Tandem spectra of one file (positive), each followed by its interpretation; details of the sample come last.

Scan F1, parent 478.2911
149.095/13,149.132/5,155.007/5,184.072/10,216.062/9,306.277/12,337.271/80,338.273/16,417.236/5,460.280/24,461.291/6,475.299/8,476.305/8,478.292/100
Composition C23H45NO7P+; not identified further. Class: Glycerophospholipids. Eluted at 427 s.
Fragment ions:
149.095 C10H13O+
149.132 C11H17+
184.072 C5H15NO4P+
306.277 C20H36NO+
337.271 C21H37O3+
417.236 C21H38O6P+ loss of C2H7NO
460.280 C23H43NO6P+ loss of H2O
478.292 C23H45NO7P+ (precursor)

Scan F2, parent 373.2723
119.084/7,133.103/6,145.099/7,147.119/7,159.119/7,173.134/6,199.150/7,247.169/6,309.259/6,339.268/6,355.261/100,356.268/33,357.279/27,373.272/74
Composition C24H37O3+; not identified further. Class: Steroids and steroid derivatives. Eluted at 380 s.
Fragment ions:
119.084 C9H11+
145.099 C11H13+
247.169 C16H23O2+
309.259 C23H33+ loss of CH2O2 + H2O
355.261 C24H35O2+ loss of H2O
373.272 C24H37O3+ (precursor)

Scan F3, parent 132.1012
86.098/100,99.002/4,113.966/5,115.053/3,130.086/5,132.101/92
Ion C6H14NO2+, likely [M+H]+ of C6H13NO2; structure open. Class: Carboxylic acids and derivatives. Eluted at 347 s.
Ranked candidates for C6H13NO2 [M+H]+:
Isoleucine, CCC(C)C(N)C(=O)O, p=0.30
Leucine, CC(C)CC(N)C(=O)O, p=0.05
other, p=0.65
Fragment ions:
86.098 C5H12N+ loss of CH2O2
132.101 C6H14NO2+ (precursor)

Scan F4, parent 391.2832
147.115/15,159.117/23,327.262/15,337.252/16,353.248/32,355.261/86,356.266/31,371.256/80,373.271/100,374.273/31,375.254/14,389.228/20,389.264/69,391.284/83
Composition C24H39O4+; not identified further. Eluted at 362 s.
Fragment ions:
147.115 C11H15+
159.117 C12H15+
337.252 C24H33O+ loss of 3 H2O
355.261 C24H35O2+ loss of 2 H2O
373.271 C24H37O3+ loss of H2O
375.254 C23H35O4+ loss of CH4
391.284 C24H39O4+ (precursor)

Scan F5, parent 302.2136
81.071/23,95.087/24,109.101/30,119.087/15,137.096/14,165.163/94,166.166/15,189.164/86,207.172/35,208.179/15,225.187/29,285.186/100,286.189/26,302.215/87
Composition C16H32NO2S+; not identified further. Eluted at 351 s.
Fragment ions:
81.071 C6H9+
95.087 C7H11+
109.101 C8H13+
137.096 C9H13O+
165.163 C12H21+
189.164 C14H21+
207.172 C14H23O+ loss of C2H9NOS
285.186 C16H29O2S+ loss of NH3
302.215 C16H32NO2S+ (precursor)

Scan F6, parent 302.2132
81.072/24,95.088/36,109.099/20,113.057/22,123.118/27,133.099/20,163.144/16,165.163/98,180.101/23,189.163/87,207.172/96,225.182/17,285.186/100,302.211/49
Composition C16H32NO2S+; not identified further. Eluted at 353 s.
Fragment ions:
113.057 C6H9O2+
123.118 C9H15+
133.099 C10H13+
165.163 C12H21+
189.163 C14H21+
207.172 C14H23O+ loss of C2H9NOS
225.182 C14H25O2+ loss of C2H7NS
285.186 C16H29O2S+ loss of NH3
302.211 C16H32NO2S+ (precursor)

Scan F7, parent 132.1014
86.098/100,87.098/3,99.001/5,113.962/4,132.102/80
Ion C6H14NO2+, likely [M+H]+ of C6H13NO2; structure open. Class: Carboxylic acids and derivatives. Eluted at 391 s.
Ranked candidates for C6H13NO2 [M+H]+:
2-(propylamino)propanoic acid, CCCNC(C)C(=O)O, p=0.07
Leucine, CC(C)CC(N)C(=O)O, p=0.07
other, p=0.86
Fragment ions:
86.098 C5H12N+ loss of CH2O2
132.102 C6H14NO2+ (precursor)

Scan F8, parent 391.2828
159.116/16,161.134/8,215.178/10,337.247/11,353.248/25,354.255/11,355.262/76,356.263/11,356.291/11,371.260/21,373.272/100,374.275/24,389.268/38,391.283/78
Composition C24H39O4+; not identified further. Class: Steroids and steroid derivatives. Possibly formed in the source. Eluted at 357 s.
Fragment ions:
159.116 C12H15+
215.178 C16H23+
337.247 C24H33O+ loss of 3 H2O
355.262 C24H35O2+ loss of 2 H2O
373.272 C24H37O3+ loss of H2O
391.283 C24H39O4+ (precursor)

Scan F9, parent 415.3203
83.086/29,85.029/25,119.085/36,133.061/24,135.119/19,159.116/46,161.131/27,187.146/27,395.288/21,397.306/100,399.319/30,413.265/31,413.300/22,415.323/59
Composition C27H43O3+; not identified further. Eluted at 419 s.
Fragment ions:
83.086 C6H11+
85.029 C4H5O2+
119.085 C9H11+
159.116 C12H15+
161.131 C12H17+
187.146 C14H19+
397.306 C27H41O2+ loss of H2O
415.323 C27H43O3+ (precursor)

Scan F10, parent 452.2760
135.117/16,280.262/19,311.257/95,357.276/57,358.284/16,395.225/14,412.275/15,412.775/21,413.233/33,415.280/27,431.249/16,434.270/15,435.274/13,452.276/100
Lipid: LPE 16:1 (C21H42NO7P, [M+H]+). Eluted at 410 s.
Fragment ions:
135.117 C10H15+
280.262 C18H34NO+
311.257 C19H35O3+
452.276 C21H43NO7P+ (precursor)

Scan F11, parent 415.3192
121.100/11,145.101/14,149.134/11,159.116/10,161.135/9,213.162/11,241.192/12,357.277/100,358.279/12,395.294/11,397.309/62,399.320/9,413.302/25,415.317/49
Composition C27H43O3+; not identified further. Class: Steroids and steroid derivatives. Eluted at 344 s.
Fragment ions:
121.100 C9H13+
145.101 C11H13+
159.116 C12H15+
213.162 C16H21+
241.192 C18H25+
357.277 C24H37O2+ loss of C3H6O
397.309 C27H41O2+ loss of H2O
415.317 C27H43O3+ (precursor)

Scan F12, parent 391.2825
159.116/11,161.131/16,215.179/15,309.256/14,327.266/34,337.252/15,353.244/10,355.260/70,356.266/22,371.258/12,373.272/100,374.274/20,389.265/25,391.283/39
C24H38O4, [M+H]+: 12-Ketolithocholic acid or an isomer (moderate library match). CC(CCC(=O)O)C1CCC2C3CCC4CC(O)CCC4(C)C3CC(=O)C12C. Class: Lipids and lipid-like molecules / Steroids and steroid derivatives. Eluted at 351 s.
Fragment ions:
159.116 C12H15+
161.131 C12H17+
215.179 C16H23+
309.256 C23H33+ loss of CH6O4
327.266 C23H35O+ loss of CH2O2 + H2O
337.252 C24H33O+ loss of 3 H2O
355.260 C24H35O2+ loss of 2 H2O
373.272 C24H37O3+ loss of H2O
391.283 C24H39O4+ (precursor)

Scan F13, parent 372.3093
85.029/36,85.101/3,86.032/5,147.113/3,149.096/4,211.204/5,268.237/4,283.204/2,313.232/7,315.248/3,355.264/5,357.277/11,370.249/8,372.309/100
Composition C21H42NO4+; not identified further. Class: Fatty Acyls. Eluted at 421 s.
Fragment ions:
85.029 C4H5O2+
85.101 C6H13+
149.096 C10H13O+
211.204 C14H27O+
313.232 C18H33O4+ loss of C3H9N
315.248 C18H35O4+ loss of C3H7N
372.309 C21H42NO4+ (precursor)

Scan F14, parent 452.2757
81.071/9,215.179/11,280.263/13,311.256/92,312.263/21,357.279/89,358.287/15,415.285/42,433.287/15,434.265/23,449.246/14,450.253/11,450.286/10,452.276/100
Lipid: LPE 16:1 (C21H42NO7P, [M+H]+). Eluted at 411 s.
Fragment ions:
81.071 C6H9+
215.179 C16H23+
280.263 C18H34NO+
311.256 C19H35O3+
434.265 C21H41NO6P+ loss of H2O
452.276 C21H43NO7P+ (precursor)

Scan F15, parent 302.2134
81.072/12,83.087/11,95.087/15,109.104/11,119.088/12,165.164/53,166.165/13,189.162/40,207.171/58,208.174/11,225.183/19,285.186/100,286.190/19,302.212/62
Composition C16H32NO2S+; not identified further. Eluted at 350 s.
Fragment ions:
119.088 C6H15S+
165.164 C12H21+
189.162 C14H21+
207.171 C14H23O+ loss of C2H9NOS
225.183 C14H25O2+ loss of C2H7NS
285.186 C16H29O2S+ loss of NH3
302.212 C16H32NO2S+ (precursor)

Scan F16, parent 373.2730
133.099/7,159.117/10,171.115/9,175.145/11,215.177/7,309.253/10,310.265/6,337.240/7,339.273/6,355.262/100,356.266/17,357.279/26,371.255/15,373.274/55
Ion formula probably C24H37O3+. Class: Steroids and steroid derivatives. Eluted at 379 s.
Fragment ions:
133.099 C10H13+
159.117 C12H15+
171.115 C13H15+
215.177 C16H23+
309.253 C23H33+ loss of CH2O2 + H2O
355.262 C24H35O2+ loss of H2O
373.274 C24H37O3+ (precursor)

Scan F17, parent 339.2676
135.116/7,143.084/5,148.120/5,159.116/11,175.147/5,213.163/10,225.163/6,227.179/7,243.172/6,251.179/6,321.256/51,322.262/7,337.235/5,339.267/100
Ion formula probably C24H35O+. Eluted at 400 s.
Fragment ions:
135.116 C10H15+
143.084 C11H11+
159.116 C12H15+
175.147 C13H19+
213.163 C16H21+
225.163 C17H21+
227.179 C17H23+
243.172 C17H23O+ loss of C7H12
251.179 C19H23+ loss of C5H12O
321.256 C24H33+ loss of H2O
339.267 C24H35O+ (precursor)

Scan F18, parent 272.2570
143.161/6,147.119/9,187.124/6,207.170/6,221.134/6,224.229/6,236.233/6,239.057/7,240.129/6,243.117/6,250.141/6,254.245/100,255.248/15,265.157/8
Composition C16H34NO2+; not identified further. Eluted at 359 s.
Fragment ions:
236.233 C16H30N+ loss of 2 H2O
254.245 C16H32NO+ loss of H2O

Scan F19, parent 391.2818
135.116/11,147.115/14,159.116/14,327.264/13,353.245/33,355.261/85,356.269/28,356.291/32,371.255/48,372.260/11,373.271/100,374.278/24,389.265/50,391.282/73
Composition C24H39O4+; not identified further. Class: Steroids and steroid derivatives. Possibly formed in the source. Eluted at 354 s.
Fragment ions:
135.116 C10H15+
147.115 C11H15+
159.116 C12H15+
327.264 C23H35O+ loss of CH2O2 + H2O
355.261 C24H35O2+ loss of 2 H2O
373.271 C24H37O3+ loss of H2O
391.282 C24H39O4+ (precursor)

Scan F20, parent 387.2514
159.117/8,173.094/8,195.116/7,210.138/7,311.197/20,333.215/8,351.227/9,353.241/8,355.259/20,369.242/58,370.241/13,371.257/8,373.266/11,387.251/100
Composition C24H35O4+; not identified further. Eluted at 343 s.
Fragment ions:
159.117 C12H15+
173.094 C12H13O+
195.116 C15H15+
311.197 C21H27O2+ loss of C3H8O2
351.227 C24H31O2+ loss of 2 H2O
369.242 C24H33O3+ loss of H2O
387.251 C24H35O4+ (precursor)

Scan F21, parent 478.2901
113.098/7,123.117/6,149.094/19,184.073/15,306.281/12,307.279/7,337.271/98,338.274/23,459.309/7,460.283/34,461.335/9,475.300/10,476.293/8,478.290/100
Composition C23H45NO7P+; not identified further. Class: Glycerophospholipids. Eluted at 426 s.
Fragment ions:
123.117 C9H15+
149.094 C10H13O+
337.271 C21H37O3+
460.283 C23H43NO6P+ loss of H2O
478.290 C23H45NO7P+ (precursor)

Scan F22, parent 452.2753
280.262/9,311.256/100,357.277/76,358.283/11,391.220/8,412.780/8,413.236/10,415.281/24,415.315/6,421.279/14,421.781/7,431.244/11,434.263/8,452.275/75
LPE 16:1, C21H42NO7P, [M+H]+; lysophosphatidylethanolamine by its class-specific fragments. Eluted at 408 s.
Fragment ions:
280.262 C18H34NO+
311.256 C19H35O3+
391.220 C19H36O6P+ loss of C2H7NO
434.263 C21H41NO6P+ loss of H2O
452.275 C21H43NO7P+ (precursor)

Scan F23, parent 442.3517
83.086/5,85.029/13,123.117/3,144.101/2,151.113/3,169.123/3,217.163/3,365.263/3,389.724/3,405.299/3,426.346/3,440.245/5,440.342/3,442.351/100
Level 3: CAR 18:1;O | C25H47NO5 | [M+H]+. Only the carbons, unsaturation and extra oxygens of the chain are known. Eluted at 362 s.
Fragment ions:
83.086 C6H11+
85.029 C4H5O2+
123.117 C9H15+
144.101 C7H14NO2+
169.123 C10H17O2+
365.263 C22H37O4+ loss of C3H11NO
442.351 C25H48NO5+ (precursor)

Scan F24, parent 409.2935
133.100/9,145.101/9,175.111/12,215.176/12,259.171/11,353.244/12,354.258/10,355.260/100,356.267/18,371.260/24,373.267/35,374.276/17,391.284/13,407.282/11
Composition C24H41O5+; not identified further. Eluted at 352 s.
Fragment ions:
133.100 C10H13+
145.101 C11H13+
175.111 C12H15O+
215.176 C16H23+
355.260 C24H35O2+ loss of 3 H2O
373.267 C24H37O3+ loss of 2 H2O
391.284 C24H39O4+ loss of H2O

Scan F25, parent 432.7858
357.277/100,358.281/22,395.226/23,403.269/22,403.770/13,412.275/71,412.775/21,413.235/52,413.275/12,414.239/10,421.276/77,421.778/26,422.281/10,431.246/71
No annotation. Eluted at 404 s.

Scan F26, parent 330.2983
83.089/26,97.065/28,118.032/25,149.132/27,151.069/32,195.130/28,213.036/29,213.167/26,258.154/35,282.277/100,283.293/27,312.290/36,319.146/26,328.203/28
No confident match or formula. Eluted at 427 s.

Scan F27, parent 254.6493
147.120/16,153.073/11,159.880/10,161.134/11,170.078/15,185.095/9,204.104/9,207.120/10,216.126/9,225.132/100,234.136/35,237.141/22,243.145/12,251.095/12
Unassigned. Eluted at 405 s.

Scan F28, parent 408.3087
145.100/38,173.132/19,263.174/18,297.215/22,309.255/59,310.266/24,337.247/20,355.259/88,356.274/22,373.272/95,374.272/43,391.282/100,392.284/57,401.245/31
Composition C24H42NO4+; not identified further. Class: Steroids and steroid derivatives. Eluted at 373 s.
Fragment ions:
145.100 C11H13+
173.132 C13H17+
309.255 C23H33+ loss of CH9NO4
337.247 C24H33O+ loss of H9NO3
355.259 C24H35O2+ loss of 2 H2O + NH3
356.274 C20H38NO4+ loss of C4H4
373.272 C24H37O3+ loss of H2O + NH3
391.282 C24H39O4+ loss of NH3

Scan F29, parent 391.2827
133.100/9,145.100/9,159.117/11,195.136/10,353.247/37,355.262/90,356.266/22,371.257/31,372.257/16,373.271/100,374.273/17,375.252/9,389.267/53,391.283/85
Composition C24H39O4+; not identified further. Class: Steroids and steroid derivatives. Possibly formed in the source. Eluted at 358 s.
Fragment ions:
133.100 C10H13+
145.100 C11H13+
159.117 C12H15+
195.136 C12H19O2+
355.262 C24H35O2+ loss of 2 H2O
373.271 C24H37O3+ loss of H2O
375.252 C23H35O4+ loss of CH4
391.283 C24H39O4+ (precursor)

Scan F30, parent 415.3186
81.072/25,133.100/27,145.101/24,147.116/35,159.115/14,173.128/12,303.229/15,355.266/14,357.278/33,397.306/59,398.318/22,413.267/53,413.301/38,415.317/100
Composition C27H43O3+; not identified further. Class: Steroids and steroid derivatives. Eluted at 350 s.
Fragment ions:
133.100 C10H13+
145.101 C11H13+
147.116 C11H15+
159.115 C12H15+
303.229 C20H31O2+
357.278 C24H37O2+ loss of C3H6O
397.306 C27H41O2+ loss of H2O
415.317 C27H43O3+ (precursor)

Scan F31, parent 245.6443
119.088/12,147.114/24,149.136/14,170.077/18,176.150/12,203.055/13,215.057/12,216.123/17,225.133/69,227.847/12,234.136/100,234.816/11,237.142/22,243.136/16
Not annotated. Eluted at 404 s.

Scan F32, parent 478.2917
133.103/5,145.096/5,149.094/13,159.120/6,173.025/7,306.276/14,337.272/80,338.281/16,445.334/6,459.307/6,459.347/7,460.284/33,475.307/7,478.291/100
lysophosphatidylethanolamine; LPE 18:2; C23H44NO7P; [M+H]+. Eluted at 428 s.
Fragment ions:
149.094 C10H13O+
306.276 C20H36NO+
337.272 C21H37O3+
338.281 C17H41NO3P+
460.284 C23H43NO6P+ loss of H2O
478.291 C23H45NO7P+ (precursor)

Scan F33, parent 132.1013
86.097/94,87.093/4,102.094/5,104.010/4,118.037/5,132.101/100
Ion C6H14NO2+, likely [M+H]+ of C6H13NO2; structure open. Class: Carboxylic acids and derivatives. Eluted at 385 s.
Ranked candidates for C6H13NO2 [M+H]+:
Isoleucine, CCC(C)C(N)C(=O)O, p=0.30
Leucine, CC(C)CC(N)C(=O)O, p=0.05
other, p=0.65
Fragment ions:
86.097 C5H12N+ loss of CH2O2
132.101 C6H14NO2+ (precursor)

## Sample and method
Organism or sample type: Mus musculus
MS platform: maXis
Sample: treatment: high-fat diet; genotype: Iga knockout; antibiotics: none; health: FVB, NASH driven HCC, no IgA; time: 5 months; method: reverse phase C18, ESI positive, maXis Impact HD; material: feces; extract: ethanol-water (9:1); strain: FVB
Title: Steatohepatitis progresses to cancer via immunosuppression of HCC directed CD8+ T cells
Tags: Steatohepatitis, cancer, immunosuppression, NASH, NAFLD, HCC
